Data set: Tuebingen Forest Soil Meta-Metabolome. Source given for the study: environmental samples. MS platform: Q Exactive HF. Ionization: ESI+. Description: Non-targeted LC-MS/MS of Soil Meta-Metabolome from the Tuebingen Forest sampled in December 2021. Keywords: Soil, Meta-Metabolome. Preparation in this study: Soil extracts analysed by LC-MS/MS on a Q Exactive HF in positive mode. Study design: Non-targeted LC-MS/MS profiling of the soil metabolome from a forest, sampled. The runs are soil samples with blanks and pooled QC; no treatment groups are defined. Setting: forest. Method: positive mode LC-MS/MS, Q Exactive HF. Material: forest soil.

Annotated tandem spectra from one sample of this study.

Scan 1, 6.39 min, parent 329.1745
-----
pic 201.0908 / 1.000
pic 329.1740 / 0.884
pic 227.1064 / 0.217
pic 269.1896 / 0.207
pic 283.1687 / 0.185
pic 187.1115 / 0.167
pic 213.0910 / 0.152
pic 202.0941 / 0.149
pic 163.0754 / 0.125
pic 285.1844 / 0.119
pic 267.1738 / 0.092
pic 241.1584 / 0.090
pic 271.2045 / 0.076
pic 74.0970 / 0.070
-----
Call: Composition C20H25O4+; not identified further. Estimated probability 1.00.
Assigned peaks: 163.0754 C10H11O2+ | 187.1115 C13H15O+ | 201.0908 C13H13O2+ | 213.0910 C14H13O2+ | 227.1064 C15H15O2+ | 241.1584 C17H21O+ | 267.1738 C19H23O+ | 283.1687 C19H23O2+ | 285.1844 C19H25O2+ | 329.1740 C20H25O4+ (precursor)

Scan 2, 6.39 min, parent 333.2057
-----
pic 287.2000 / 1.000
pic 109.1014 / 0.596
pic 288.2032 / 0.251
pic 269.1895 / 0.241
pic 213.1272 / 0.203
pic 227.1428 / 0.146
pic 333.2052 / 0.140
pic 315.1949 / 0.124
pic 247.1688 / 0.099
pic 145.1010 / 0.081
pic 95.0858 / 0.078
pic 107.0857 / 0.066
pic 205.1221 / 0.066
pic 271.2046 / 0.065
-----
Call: C20H29O4+; most likely C20H28O4 as [M+H]+. No structure assigned. Estimated probability 0.93.
Assigned peaks: 95.0858 C7H11+ | 107.0857 C8H11+ | 109.1014 C8H13+ | 205.1221 C13H17O2+ | 213.1272 C15H17O+ | 227.1428 C16H19O+ | 247.1688 C16H23O2+ | 269.1895 C19H25O+ | 287.2000 C19H27O2+ | 315.1949 C20H27O3+ | 333.2052 C20H29O4+ (precursor)

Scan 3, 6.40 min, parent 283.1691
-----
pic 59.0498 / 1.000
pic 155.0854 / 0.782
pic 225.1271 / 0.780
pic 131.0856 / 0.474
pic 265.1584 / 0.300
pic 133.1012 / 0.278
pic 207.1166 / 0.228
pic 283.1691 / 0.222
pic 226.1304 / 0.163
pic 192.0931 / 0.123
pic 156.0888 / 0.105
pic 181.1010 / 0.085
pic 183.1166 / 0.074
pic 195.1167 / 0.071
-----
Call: Composition C19H23O2+; not identified further. Estimated probability 1.00.
Assigned peaks: 59.0498 C3H7O+ | 155.0854 C12H11+ | 181.1010 C14H13+ | 183.1166 C14H15+ | 192.0931 C15H12+• | 195.1167 C15H15+ | 207.1166 C16H15+ | 225.1271 C16H17O+ | 265.1584 C19H21O+ | 283.1691 C19H23O2+ (precursor)

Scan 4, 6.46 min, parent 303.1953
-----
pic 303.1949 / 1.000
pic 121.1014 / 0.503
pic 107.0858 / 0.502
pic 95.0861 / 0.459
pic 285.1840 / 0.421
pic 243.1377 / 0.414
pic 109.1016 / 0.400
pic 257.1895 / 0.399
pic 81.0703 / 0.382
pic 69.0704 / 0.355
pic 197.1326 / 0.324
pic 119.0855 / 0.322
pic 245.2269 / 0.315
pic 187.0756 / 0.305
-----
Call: Composition C19H27O3+; not identified further. Possibly formed in the source. Estimated probability 1.00.
Assigned peaks: 69.0704 C5H9+ | 81.0703 C6H9+ | 95.0861 C7H11+ | 107.0858 C8H11+ | 109.1016 C8H13+ | 119.0855 C9H11+ | 187.0756 C12H11O2+ | 197.1326 C15H17+ | 243.1377 C16H19O2+ | 257.1895 C18H25O+ | 303.1949 C19H27O3+ (precursor)

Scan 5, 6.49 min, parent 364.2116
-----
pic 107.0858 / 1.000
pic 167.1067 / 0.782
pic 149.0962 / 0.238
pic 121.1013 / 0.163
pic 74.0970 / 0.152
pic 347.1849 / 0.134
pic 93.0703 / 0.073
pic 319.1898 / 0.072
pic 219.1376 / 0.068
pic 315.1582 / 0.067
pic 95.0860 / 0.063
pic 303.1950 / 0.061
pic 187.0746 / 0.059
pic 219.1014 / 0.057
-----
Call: Composition C20H30NO5+; not identified further. Estimated probability 1.00.
Assigned peaks: 93.0703 C7H9+ | 95.0860 C7H11+ | 107.0858 C8H11+ | 149.0962 C10H13O+ | 167.1067 C10H15O2+ | 187.0746 C12H11O2+ | 219.1014 C13H15O3+ | 219.1376 C14H19O2+ | 303.1950 C19H27O3+ | 319.1898 C19H27O4+ | 347.1849 C20H27O5+

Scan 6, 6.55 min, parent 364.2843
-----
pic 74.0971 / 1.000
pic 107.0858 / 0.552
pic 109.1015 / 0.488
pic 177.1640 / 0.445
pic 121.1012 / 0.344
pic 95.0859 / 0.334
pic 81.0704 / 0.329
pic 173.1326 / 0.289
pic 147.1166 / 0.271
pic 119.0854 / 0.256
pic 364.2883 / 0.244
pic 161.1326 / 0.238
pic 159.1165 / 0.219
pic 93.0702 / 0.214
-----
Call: Composition C22H38NO3+; not identified further. Estimated probability 1.00.
Assigned peaks: 74.0971 C4H12N+ | 81.0704 C6H9+ | 93.0702 C7H9+ | 95.0859 C7H11+ | 107.0858 C8H11+ | 109.1015 C8H13+ | 119.0854 C9H11+ | 161.1326 C12H17+ | 177.1640 C13H21+ | 364.2883 C22H38NO3+ (precursor)

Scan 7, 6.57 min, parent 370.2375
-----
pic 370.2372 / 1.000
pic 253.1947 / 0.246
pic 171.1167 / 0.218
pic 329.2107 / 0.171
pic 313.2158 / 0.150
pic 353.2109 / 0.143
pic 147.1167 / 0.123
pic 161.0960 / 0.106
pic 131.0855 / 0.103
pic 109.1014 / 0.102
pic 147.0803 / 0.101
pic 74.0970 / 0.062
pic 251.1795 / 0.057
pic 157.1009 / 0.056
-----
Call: Best ion formula, uncertain: C23H32NO3+. Estimated probability 0.79.
Assigned peaks: 74.0970 C4H12N+ | 109.1014 C8H13+ | 147.0803 C10H11O+ | 157.1009 C12H13+ | 161.0960 C11H13O+ | 251.1795 C19H23+ | 253.1947 C19H25+ | 313.2158 C21H29O2+ | 329.2107 C21H29O3+ | 353.2109 C23H29O3+ | 370.2372 C23H32NO3+ (precursor)

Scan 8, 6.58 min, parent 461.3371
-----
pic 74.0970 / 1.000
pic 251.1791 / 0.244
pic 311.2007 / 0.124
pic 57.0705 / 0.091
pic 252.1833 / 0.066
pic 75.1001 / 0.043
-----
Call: Unknown.

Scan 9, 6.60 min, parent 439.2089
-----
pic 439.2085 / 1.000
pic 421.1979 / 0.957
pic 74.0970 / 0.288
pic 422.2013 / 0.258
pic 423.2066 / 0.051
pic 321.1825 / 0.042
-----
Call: C24H32NaO6+; most likely C24H32O6 as [M+Na]+. No structure assigned. Class: Prenol lipids. Estimated probability 0.98.
Assigned peaks: 321.1825 C20H26NaO2+ | 421.1979 C24H30NaO5+ | 439.2085 C24H32NaO6+ (precursor)

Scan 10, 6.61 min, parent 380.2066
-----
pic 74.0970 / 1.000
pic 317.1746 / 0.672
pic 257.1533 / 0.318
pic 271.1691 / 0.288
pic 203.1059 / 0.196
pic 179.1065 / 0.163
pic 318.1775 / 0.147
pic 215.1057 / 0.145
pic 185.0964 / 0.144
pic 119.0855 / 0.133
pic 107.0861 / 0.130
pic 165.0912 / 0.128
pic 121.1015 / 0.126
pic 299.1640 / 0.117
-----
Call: Composition C20H30NO6+; not identified further. Estimated probability 1.00.
Assigned peaks: 107.0861 C8H11+ | 119.0855 C9H11+ | 165.0912 C10H13O2+ | 179.1065 C11H15O2+ | 185.0964 C13H13O+ | 203.1059 C13H15O2+ | 257.1533 C17H21O2+ | 271.1691 C18H23O2+ | 299.1640 C19H23O3+ | 317.1746 C19H25O4+

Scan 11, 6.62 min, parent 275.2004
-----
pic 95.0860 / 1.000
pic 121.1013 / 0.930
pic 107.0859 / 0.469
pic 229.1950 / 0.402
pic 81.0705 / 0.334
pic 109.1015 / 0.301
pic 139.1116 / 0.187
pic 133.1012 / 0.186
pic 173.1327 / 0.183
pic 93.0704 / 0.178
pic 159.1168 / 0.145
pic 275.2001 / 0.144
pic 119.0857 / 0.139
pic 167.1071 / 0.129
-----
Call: Composition C18H27O2+; not identified further. Estimated probability 1.00.
Assigned peaks: 81.0705 C6H9+ | 93.0704 C7H9+ | 95.0860 C7H11+ | 107.0859 C8H11+ | 109.1015 C8H13+ | 119.0857 C9H11+ | 139.1116 C9H15O+ | 167.1071 C10H15O2+ | 229.1950 C17H25+ | 275.2001 C18H27O2+ (precursor)

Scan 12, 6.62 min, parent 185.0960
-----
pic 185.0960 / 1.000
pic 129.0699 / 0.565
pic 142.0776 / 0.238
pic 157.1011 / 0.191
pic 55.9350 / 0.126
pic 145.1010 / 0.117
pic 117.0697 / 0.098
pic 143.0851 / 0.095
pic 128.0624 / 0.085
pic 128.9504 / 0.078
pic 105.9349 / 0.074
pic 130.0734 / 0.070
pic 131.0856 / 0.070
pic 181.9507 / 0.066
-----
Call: Composition C13H13O+; not identified further. Estimated probability 1.00.
Assigned peaks: 117.0697 C9H9+ | 128.0624 C10H8+• | 129.0699 C10H9+ | 142.0776 C11H10+• | 143.0851 C11H11+ | 157.1011 C12H13+ | 185.0960 C13H13O+ (precursor)

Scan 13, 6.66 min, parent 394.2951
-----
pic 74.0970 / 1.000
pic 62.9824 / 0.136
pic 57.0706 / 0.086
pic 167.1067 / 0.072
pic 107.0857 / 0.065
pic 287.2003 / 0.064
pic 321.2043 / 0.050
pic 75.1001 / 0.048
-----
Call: Composition C23H40NO4+; not identified further. Estimated probability 0.94.
Assigned peaks: 57.0706 C4H9+ | 74.0970 C4H12N+ | 107.0857 C8H11+ | 167.1067 C10H15O2+

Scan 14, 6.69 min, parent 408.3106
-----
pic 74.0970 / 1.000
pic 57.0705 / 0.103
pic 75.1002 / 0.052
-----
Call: Composition C24H42NO4+; not identified further. Estimated probability 0.95.
Assigned peaks: 57.0705 C4H9+ | 74.0970 C4H12N+

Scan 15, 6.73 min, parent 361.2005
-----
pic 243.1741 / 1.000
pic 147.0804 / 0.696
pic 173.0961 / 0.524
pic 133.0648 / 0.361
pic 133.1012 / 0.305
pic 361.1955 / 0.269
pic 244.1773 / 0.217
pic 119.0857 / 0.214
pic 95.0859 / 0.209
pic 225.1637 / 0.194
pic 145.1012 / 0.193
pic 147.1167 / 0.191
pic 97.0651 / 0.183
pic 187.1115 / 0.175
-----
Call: C21H29O5+; most likely C21H28O5 as [M+H]+. No structure assigned. Estimated probability 0.96.
Assigned peaks: 95.0859 C7H11+ | 97.0651 C6H9O+ | 119.0857 C9H11+ | 133.0648 C9H9O+ | 147.0804 C10H11O+ | 173.0961 C12H13O+ | 187.1115 C13H15O+ | 225.1637 C17H21+ | 243.1741 C17H23O+

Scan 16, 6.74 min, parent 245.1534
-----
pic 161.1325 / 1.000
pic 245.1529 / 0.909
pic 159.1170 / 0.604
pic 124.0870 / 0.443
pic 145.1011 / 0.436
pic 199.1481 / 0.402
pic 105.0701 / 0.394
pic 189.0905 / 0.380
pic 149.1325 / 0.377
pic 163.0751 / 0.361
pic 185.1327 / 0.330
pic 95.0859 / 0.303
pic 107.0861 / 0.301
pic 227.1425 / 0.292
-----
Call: Composition C16H21O2+; not identified further. Estimated probability 0.99.
Assigned peaks: 95.0859 C7H11+ | 105.0701 C8H9+ | 107.0861 C8H11+ | 149.1325 C11H17+ | 161.1325 C12H17+ | 163.0751 C10H11O2+ | 185.1327 C14H17+ | 189.0905 C12H13O2+ | 199.1481 C15H19+ | 227.1425 C16H19O+ | 245.1529 C16H21O2+ (precursor)

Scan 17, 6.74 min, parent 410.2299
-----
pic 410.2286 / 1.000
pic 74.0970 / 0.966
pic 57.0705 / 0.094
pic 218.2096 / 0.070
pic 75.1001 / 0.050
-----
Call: Composition C23H33NNaO4+; not identified further. Another ion of the same compound would help confirm this. Estimated probability 0.96.
Assigned peaks: 57.0705 C4H9+ | 74.0970 C4H12N+ | 410.2286 C23H33NNaO4+ (precursor)

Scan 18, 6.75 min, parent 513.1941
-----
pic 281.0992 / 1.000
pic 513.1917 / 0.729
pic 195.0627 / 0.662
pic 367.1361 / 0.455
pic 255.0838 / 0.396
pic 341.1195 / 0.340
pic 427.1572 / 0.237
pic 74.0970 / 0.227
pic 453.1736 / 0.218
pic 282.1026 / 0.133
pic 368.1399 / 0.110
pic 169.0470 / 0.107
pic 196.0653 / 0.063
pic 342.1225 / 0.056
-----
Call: C22H34NaO12+; most likely C22H34O12 as [M+Na]+. No structure assigned. Class: Carboxylic acids and derivatives. Estimated probability 0.98.
Assigned peaks: 169.0470 C6H10NaO4+ | 195.0627 C8H12NaO4+ | 255.0838 C10H16NaO6+ | 281.0992 C12H18NaO6+ | 367.1361 C16H24NaO8+ | 427.1572 C18H28NaO10+ | 453.1736 C20H30NaO10+ | 513.1917 C22H34NaO12+ (precursor)
Chance of each structure for C22H34O12 [M+Na]+: 0.12 CC(=O)OC(C)CC(=O)OC(C)CC(=O)OC(C)CC(=O)OC(C)CC(=O)OC(C)CC(=O)O (in silico) | 0.88 none of these

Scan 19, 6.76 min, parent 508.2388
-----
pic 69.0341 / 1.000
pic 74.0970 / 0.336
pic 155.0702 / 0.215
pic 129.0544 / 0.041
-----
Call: Composition C22H38NO12+; not identified further. Another ion of the same compound would help confirm this. Estimated probability 0.96.
Assigned peaks: 69.0341 C4H5O+ | 129.0544 C6H9O3+ | 155.0702 C8H11O3+

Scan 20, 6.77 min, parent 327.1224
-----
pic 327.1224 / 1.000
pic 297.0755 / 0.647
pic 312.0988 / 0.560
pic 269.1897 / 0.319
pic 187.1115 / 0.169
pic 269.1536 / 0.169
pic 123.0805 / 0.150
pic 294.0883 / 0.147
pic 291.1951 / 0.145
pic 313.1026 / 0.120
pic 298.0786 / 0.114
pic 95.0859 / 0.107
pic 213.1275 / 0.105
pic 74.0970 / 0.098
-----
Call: C19H19O5+; most likely C19H18O5 as [M+H]+. No structure assigned. Estimated probability 0.98.
Assigned peaks: 95.0859 C7H11+ | 123.0805 C8H11O+ | 187.1115 C13H15O+ | 213.1275 C15H17O+ | 294.0883 C18H14O4+• | 297.0755 C17H13O5+ | 312.0988 C18H16O5+• | 327.1224 C19H19O5+ (precursor)

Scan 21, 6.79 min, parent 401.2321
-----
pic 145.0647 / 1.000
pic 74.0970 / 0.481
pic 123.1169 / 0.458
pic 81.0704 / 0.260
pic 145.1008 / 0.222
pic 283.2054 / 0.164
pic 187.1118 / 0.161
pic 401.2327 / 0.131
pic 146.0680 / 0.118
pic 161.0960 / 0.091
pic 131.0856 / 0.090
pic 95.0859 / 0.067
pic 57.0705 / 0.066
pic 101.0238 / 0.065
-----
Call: Composition C24H33O5+; not identified further. Estimated probability 1.00.
Assigned peaks: 57.0705 C4H9+ | 81.0704 C6H9+ | 95.0859 C7H11+ | 101.0238 C4H5O3+ | 123.1169 C9H15+ | 145.0647 C10H9O+ | 161.0960 C11H13O+ | 187.1118 C13H15O+ | 283.2054 C20H27O+ | 401.2327 C24H33O5+ (precursor)

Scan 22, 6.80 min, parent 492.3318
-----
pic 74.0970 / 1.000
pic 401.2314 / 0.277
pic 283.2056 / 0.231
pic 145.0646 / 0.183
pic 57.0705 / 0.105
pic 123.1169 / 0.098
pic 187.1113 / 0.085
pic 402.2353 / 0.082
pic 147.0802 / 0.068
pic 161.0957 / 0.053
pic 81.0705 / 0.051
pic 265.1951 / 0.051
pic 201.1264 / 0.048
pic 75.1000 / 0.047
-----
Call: Composition C28H46NO6+; not identified further. Estimated probability 0.93.
Assigned peaks: 57.0705 C4H9+ | 81.0705 C6H9+ | 123.1169 C9H15+ | 145.0646 C10H9O+ | 147.0802 C10H11O+ | 161.0957 C11H13O+ | 187.1113 C13H15O+ | 265.1951 C20H25+ | 283.2056 C20H27O+

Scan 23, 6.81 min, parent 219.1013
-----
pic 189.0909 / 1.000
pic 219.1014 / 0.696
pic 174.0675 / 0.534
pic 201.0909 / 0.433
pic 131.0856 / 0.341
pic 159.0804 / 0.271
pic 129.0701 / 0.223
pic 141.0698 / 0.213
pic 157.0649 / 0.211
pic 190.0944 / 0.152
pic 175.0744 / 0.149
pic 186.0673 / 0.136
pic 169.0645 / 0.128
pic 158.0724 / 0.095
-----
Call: Composition C13H15O3+; not identified further. Estimated probability 1.00.
Assigned peaks: 129.0701 C10H9+ | 141.0698 C11H9+ | 157.0649 C11H9O+ | 159.0804 C11H11O+ | 169.0645 C12H9O+ | 174.0675 C11H10O2+• | 186.0673 C12H10O2+• | 189.0909 C12H13O2+ | 201.0909 C13H13O2+ | 219.1014 C13H15O3+ (precursor)

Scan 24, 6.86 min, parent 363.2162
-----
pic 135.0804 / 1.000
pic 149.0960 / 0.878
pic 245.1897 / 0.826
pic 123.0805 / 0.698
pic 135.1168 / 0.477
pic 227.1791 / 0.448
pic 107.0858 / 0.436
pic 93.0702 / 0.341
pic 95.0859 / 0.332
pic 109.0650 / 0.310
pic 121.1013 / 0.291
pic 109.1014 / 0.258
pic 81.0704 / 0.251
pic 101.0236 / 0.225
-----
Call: C21H31O5+; most likely C21H30O5 as [M+H]+. No structure assigned. Estimated probability 0.98.
Assigned peaks: 81.0704 C6H9+ | 93.0702 C7H9+ | 95.0859 C7H11+ | 101.0236 C4H5O3+ | 107.0858 C8H11+ | 109.0650 C7H9O+ | 109.1014 C8H13+ | 123.0805 C8H11O+ | 135.0804 C9H11O+ | 149.0960 C10H13O+ | 227.1791 C17H23+ | 245.1897 C17H25O+
Chance of each structure for C21H30O5 [M+H]+: 0.18 CC1(COC(=O)CCC(=O)O)CCCC2(C)C3CCC(=O)C=C3CCC12 | 0.06 C=CC1CCC23CCC(=O)C2C(C(C)CC3)C(OC(=O)COC(C)=O)C1 | 0.76 none of these

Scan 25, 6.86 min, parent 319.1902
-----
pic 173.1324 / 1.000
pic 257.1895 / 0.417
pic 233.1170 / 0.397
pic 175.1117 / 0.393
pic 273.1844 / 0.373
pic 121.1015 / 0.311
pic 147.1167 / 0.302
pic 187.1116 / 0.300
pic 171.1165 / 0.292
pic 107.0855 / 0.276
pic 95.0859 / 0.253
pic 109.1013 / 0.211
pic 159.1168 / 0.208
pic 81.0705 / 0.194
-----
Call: Composition C19H27O4+; not identified further. Estimated probability 0.99.
Assigned peaks: 81.0705 C6H9+ | 95.0859 C7H11+ | 107.0855 C8H11+ | 109.1013 C8H13+ | 175.1117 C12H15O+ | 187.1116 C13H15O+ | 233.1170 C14H17O3+ | 257.1895 C18H25O+ | 273.1844 C18H25O2+

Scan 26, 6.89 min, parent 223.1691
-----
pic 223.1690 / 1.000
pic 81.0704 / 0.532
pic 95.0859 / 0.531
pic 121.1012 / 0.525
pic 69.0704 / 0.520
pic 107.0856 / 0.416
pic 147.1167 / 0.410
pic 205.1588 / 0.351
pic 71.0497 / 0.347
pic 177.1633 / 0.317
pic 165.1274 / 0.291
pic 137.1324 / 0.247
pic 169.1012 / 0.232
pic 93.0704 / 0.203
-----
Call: Composition C14H23O2+; not identified further. Estimated probability 1.00.
Assigned peaks: 69.0704 C5H9+ | 71.0497 C4H7O+ | 81.0704 C6H9+ | 93.0704 C7H9+ | 95.0859 C7H11+ | 107.0856 C8H11+ | 137.1324 C10H17+ | 165.1274 C11H17O+ | 177.1633 C13H21+ | 205.1588 C14H21O+ | 223.1690 C14H23O2+ (precursor)

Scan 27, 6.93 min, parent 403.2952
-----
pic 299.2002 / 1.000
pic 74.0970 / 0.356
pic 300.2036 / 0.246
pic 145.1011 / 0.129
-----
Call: Unassigned.

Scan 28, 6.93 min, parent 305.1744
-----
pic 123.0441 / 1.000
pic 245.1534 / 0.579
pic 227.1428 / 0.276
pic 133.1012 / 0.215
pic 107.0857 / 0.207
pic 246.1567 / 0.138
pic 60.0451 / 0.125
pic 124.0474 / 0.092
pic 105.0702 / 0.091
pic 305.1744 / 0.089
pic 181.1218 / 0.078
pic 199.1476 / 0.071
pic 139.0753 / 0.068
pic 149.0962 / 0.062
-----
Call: C18H25O4+; most likely C18H24O4 as [M+H]+. No structure assigned. Estimated probability 0.93.
Assigned peaks: 105.0702 C8H9+ | 107.0857 C8H11+ | 123.0441 C7H7O2+ | 139.0753 C8H11O2+ | 149.0962 C10H13O+ | 181.1218 C11H17O2+ | 199.1476 C15H19+ | 227.1428 C16H19O+ | 245.1534 C16H21O2+ | 305.1744 C18H25O4+ (precursor)
Chance of each structure for C18H24O4 [M+H]+: 0.19 COC(=O)C1(C)CCCC2(C)C3CCC(=O)C=C3C(=O)CC12 (in silico) | 0.04 COC(=O)C12CCC3CC(=O)CCC3(C)C1CC=C(C)C2=O | 0.04 C=C(C)C1CC=C(C)C(=O)C1(CCC=CC(C)=O)C(=O)OC | 0.73 none of these

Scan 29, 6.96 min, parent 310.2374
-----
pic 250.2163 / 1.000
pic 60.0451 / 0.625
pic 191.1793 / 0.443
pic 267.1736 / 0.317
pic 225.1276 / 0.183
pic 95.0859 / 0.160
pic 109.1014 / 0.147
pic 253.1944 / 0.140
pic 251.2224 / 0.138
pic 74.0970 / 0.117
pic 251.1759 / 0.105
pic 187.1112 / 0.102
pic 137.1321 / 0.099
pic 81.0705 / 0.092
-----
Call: Composition C18H32NO3+; not identified further. Estimated probability 0.97.
Assigned peaks: 60.0451 C2H6NO+ | 74.0970 C4H12N+ | 81.0705 C6H9+ | 95.0859 C7H11+ | 109.1014 C8H13+ | 137.1321 C10H17+ | 191.1793 C14H23+ | 250.2163 C16H28NO+

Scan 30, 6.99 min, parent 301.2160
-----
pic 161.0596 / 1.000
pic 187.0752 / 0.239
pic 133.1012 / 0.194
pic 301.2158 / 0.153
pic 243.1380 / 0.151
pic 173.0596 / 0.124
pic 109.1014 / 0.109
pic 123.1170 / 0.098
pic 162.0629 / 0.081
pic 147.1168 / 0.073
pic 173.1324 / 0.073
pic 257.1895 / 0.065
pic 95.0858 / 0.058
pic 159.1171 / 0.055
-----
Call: Composition C20H29O2+; not identified further. Possibly formed in the source. Estimated probability 1.00.
Assigned peaks: 95.0858 C7H11+ | 109.1014 C8H13+ | 123.1170 C9H15+ | 161.0596 C10H9O2+ | 173.0596 C11H9O2+ | 187.0752 C12H11O2+ | 243.1380 C16H19O2+ | 257.1895 C18H25O+ | 301.2158 C20H29O2+ (precursor)
